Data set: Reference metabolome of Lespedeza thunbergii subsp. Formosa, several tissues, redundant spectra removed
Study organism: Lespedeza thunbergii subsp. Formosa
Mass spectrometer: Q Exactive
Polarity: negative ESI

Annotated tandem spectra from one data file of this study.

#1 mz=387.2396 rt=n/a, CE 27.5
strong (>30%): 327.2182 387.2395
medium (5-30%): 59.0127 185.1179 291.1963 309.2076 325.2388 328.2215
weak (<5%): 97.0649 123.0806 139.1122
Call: Composition C20H35O7-; not identified further. Estimated probability 0.99.
Peaks: 139.1122 = C9H15O- | 185.1179 = C10H17O3- | 291.1963 = C18H27O3- (C2H8O4 lost) | 309.2076 = C18H29O4- (C2H6O3 lost) | 325.2388 = C19H33O4- (CH2O3 lost) | 327.2182 = C18H31O5- (C2H4O2 lost) | 387.2395 = precursor

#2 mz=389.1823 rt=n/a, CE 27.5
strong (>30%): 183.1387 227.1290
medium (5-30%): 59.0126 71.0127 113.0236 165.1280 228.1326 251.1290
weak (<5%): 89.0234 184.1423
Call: C18H29O9-; most likely C18H30O9 as [M-H]-. No structure assigned. Estimated probability 0.99.
Peaks: 165.1280 = C11H17O- | 183.1387 = C11H19O2- | 227.1290 = C12H19O4- (C6H10O5 lost) | 251.1290 = C14H19O4- (C4H10O5 lost)

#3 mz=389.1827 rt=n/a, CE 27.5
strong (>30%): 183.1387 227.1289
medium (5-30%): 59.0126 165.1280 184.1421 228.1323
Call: C18H29O9-; most likely C18H30O9 as [M-H]-. No structure assigned. Estimated probability 0.99.
Peaks: 165.1280 = C11H17O- | 183.1387 = C11H19O2- | 227.1289 = C12H19O4- (C6H10O5 lost)

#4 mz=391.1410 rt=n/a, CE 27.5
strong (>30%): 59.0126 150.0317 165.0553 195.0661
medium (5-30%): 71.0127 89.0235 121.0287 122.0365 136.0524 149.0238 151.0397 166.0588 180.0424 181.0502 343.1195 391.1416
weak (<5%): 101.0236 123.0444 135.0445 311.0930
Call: Composition C20H23O8-; not identified further. Estimated probability 0.94.
Peaks: 101.0236 = C4H5O3- | 121.0287 = C7H5O2- | 122.0365 = C7H6O2-• | 123.0444 = C7H7O2- | 135.0445 = C8H7O2- | 136.0524 = C8H8O2-• | 149.0238 = C8H5O3- | 150.0317 = C8H6O3-• | 151.0397 = C8H7O3- | 165.0553 = C9H9O3- | 181.0502 = C9H9O4- | 195.0661 = C10H11O4- (C10H12O4 lost) | 311.0930 = C18H15O5- (C2H8O3 lost) | 343.1195 = C19H19O6- (CH4O2 lost) | 391.1416 = precursor

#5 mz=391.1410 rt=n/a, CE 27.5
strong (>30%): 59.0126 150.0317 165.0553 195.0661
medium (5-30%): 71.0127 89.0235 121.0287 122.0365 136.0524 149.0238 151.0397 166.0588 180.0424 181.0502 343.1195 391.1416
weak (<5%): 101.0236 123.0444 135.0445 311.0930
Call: Composition C20H23O8-; not identified further. Estimated probability 0.94.
Peaks: 101.0236 = C4H5O3- | 121.0287 = C7H5O2- | 122.0365 = C7H6O2-• | 123.0444 = C7H7O2- | 135.0445 = C8H7O2- | 136.0524 = C8H8O2-• | 149.0238 = C8H5O3- | 150.0317 = C8H6O3-• | 151.0397 = C8H7O3- | 165.0553 = C9H9O3- | 181.0502 = C9H9O4- | 195.0661 = C10H11O4- (C10H12O4 lost) | 311.0930 = C18H15O5- (C2H8O3 lost) | 343.1195 = C19H19O6- (CH4O2 lost) | 391.1416 = precursor

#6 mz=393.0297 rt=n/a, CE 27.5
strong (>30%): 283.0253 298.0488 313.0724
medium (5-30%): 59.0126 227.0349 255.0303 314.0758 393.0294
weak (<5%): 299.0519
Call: C17H13O9S-; most likely C17H14O9S as [M-H]-. No structure assigned. Estimated probability 0.93.
Peaks: 227.0349 = C13H7O4- (C4H6O5S lost) | 298.0488 = C16H10O6-• | 313.0724 = C17H13O6- (SO3 lost) | 393.0294 = precursor

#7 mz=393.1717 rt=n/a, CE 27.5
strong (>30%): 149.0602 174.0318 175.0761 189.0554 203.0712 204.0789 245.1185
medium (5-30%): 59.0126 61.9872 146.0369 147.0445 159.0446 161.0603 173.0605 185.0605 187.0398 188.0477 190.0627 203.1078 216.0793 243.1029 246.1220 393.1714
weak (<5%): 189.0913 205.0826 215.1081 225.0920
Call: Composition C24H25O5-; not identified further. Estimated probability 0.98.
Peaks: 147.0445 = C9H7O2- | 149.0602 = C9H9O2- | 159.0446 = C10H7O2- | 161.0603 = C10H9O2- | 173.0605 = C11H9O2- | 174.0318 = C10H6O3-• | 175.0761 = C11H11O2- | 185.0605 = C12H9O2- | 187.0398 = C11H7O3- | 188.0477 = C11H8O3-• | 189.0554 = C11H9O3- | 203.0712 = C12H11O3- (C12H14O2 lost) | 203.1078 = C13H15O2- (C11H10O3 lost) | 204.0789 = C12H12O3-• | 215.1081 = C14H15O2- (C10H10O3 lost) | 225.0920 = C15H13O2- (C9H12O3 lost) | 243.1029 = C15H15O3- (C9H10O2 lost) | 245.1185 = C15H17O3- (C9H8O2 lost) | 393.1714 = precursor

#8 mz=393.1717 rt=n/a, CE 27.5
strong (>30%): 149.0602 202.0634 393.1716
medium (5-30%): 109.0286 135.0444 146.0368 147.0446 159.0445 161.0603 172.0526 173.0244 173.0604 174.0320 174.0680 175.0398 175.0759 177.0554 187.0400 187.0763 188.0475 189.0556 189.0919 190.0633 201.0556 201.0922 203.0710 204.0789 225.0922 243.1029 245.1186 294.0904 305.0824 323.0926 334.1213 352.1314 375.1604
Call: C24H25O5-; most likely C24H26O5 as [M-H]-. No structure assigned. Estimated probability 0.96.
Peaks: 135.0444 = C8H7O2- | 146.0368 = C9H6O2-• | 147.0446 = C9H7O2- | 149.0602 = C9H9O2- | 159.0445 = C10H7O2- | 161.0603 = C10H9O2- | 172.0526 = C11H8O2-• | 173.0604 = C11H9O2- | 174.0320 = C10H6O3-• | 174.0680 = C11H10O2-• | 175.0398 = C10H7O3- | 175.0759 = C11H11O2- | 177.0554 = C10H9O3- | 187.0400 = C11H7O3- | 187.0763 = C12H11O2- | 188.0475 = C11H8O3-• | 189.0556 = C11H9O3- | 189.0919 = C12H13O2- | 190.0633 = C11H10O3-• | 201.0556 = C12H9O3- (C12H16O2 lost) | 201.0922 = C13H13O2- (C11H12O3 lost) | 202.0634 = C12H10O3-• | 203.0710 = C12H11O3- (C12H14O2 lost) | 204.0789 = C12H12O3-• | 225.0922 = C15H13O2- (C9H12O3 lost) | 243.1029 = C15H15O3- (C9H10O2 lost) | 245.1186 = C15H17O3- (C9H8O2 lost) | 294.0904 = C18H14O4-• | 305.0824 = C19H13O4- (C5H12O lost) | 323.0926 = C19H15O5- (C5H10 lost) | 334.1213 = C21H18O4-• | 352.1314 = C21H20O5-• | 375.1604 = C24H23O4- (H2O lost) | 393.1716 = precursor

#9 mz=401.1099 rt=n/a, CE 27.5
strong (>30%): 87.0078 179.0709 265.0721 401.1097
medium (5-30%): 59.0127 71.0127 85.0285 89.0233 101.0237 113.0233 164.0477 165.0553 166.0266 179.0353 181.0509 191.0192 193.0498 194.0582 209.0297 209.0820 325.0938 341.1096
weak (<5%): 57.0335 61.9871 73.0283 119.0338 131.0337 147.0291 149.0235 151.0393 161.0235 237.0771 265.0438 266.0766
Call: Composition C17H21O11-; not identified further. Estimated probability 1.00.
Peaks: 101.0237 = C4H5O3- | 147.0291 = C5H7O5- | 151.0393 = C8H7O3- | 164.0477 = C9H8O3-• | 165.0553 = C9H9O3- | 179.0353 = C9H7O4- | 179.0709 = C10H11O3- | 181.0509 = C9H9O4- | 191.0192 = C6H7O7- | 194.0582 = C10H10O4-• | 209.0297 = C6H9O8- (C11H12O3 lost) | 209.0820 = C11H13O4- (C6H8O7 lost) | 237.0771 = C12H13O5- (C5H8O6 lost) | 265.0721 = C13H13O6- (C4H8O5 lost) | 325.0938 = C15H17O8- (C2H4O3 lost) | 401.1097 = precursor

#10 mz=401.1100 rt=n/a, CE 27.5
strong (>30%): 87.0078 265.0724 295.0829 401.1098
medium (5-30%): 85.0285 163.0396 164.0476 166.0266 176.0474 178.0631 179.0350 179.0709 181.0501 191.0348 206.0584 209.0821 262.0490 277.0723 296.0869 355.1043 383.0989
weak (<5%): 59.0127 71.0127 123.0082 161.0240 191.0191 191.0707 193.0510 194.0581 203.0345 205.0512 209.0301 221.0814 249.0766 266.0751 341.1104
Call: Composition C17H21O11-; not identified further. Estimated probability 0.98.
Peaks: 161.0240 = C9H5O3- | 163.0396 = C9H7O3- | 164.0476 = C9H8O3-• | 176.0474 = C10H8O3-• | 178.0631 = C10H10O3-• | 179.0350 = C9H7O4- | 179.0709 = C10H11O3- | 181.0501 = C9H9O4- | 191.0191 = C6H7O7- | 191.0348 = C10H7O4- | 191.0707 = C11H11O3- | 193.0510 = C10H9O4- | 203.0345 = C11H7O4- (C6H14O7 lost) | 205.0512 = C11H9O4- (C6H12O7 lost) | 209.0301 = C6H9O8- (C11H12O3 lost) | 209.0821 = C11H13O4- (C6H8O7 lost) | 221.0814 = C12H13O4- (C5H8O7 lost) | 249.0766 = C13H13O5- (C4H8O6 lost) | 265.0724 = C13H13O6- (C4H8O5 lost) | 277.0723 = C14H13O6- (C3H8O5 lost) | 295.0829 = C14H15O7- (C3H6O4 lost) | 355.1043 = C16H19O9- (CH2O2 lost) | 383.0989 = C17H19O10- (H2O lost) | 401.1098 = precursor

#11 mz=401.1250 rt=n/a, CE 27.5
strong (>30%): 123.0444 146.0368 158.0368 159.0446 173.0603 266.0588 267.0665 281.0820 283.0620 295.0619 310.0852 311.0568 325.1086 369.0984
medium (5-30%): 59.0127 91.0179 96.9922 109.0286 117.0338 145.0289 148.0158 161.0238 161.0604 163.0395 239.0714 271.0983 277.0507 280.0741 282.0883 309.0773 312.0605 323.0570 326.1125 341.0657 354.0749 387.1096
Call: C21H21O8-; most likely C21H22O8 as [M-H]-. No structure assigned. Estimated probability 0.97.
Peaks: 123.0444 = C7H7O2- | 145.0289 = C9H5O2- | 146.0368 = C9H6O2-• | 158.0368 = C10H6O2-• | 159.0446 = C10H7O2- | 161.0238 = C9H5O3- | 161.0604 = C10H9O2- | 163.0395 = C9H7O3- | 173.0603 = C11H9O2- | 239.0714 = C15H11O3- (C6H10O5 lost) | 266.0588 = C16H10O4-• | 267.0665 = C16H11O4- (C5H10O4 lost) | 271.0983 = C16H15O4- (C5H6O4 lost) | 280.0741 = C17H12O4-• | 281.0820 = C17H13O4- (C4H8O4 lost) | 283.0620 = C16H11O5- (C5H10O3 lost) | 295.0619 = C17H11O5- (C4H10O3 lost) | 309.0773 = C18H13O5- (C3H8O3 lost) | 310.0852 = C18H14O5-• | 311.0568 = C17H11O6- (C4H10O2 lost) | 323.0570 = C18H11O6- (C3H10O2 lost) | 325.1086 = C19H17O5- (C2H4O3 lost) | 369.0984 = C20H17O7- (CH4O lost) | 387.1096 = C20H19O8- (CH2 lost)

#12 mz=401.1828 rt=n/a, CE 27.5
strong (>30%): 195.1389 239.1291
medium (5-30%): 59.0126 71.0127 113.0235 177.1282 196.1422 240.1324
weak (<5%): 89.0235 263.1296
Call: C19H29O9-; most likely C19H30O9 as [M-H]-. No structure assigned. Estimated probability 0.98.
Peaks: 177.1282 = C12H17O- | 195.1389 = C12H19O2- | 239.1291 = C13H19O4- (C6H10O5 lost) | 263.1296 = C15H19O4- (C4H10O5 lost)
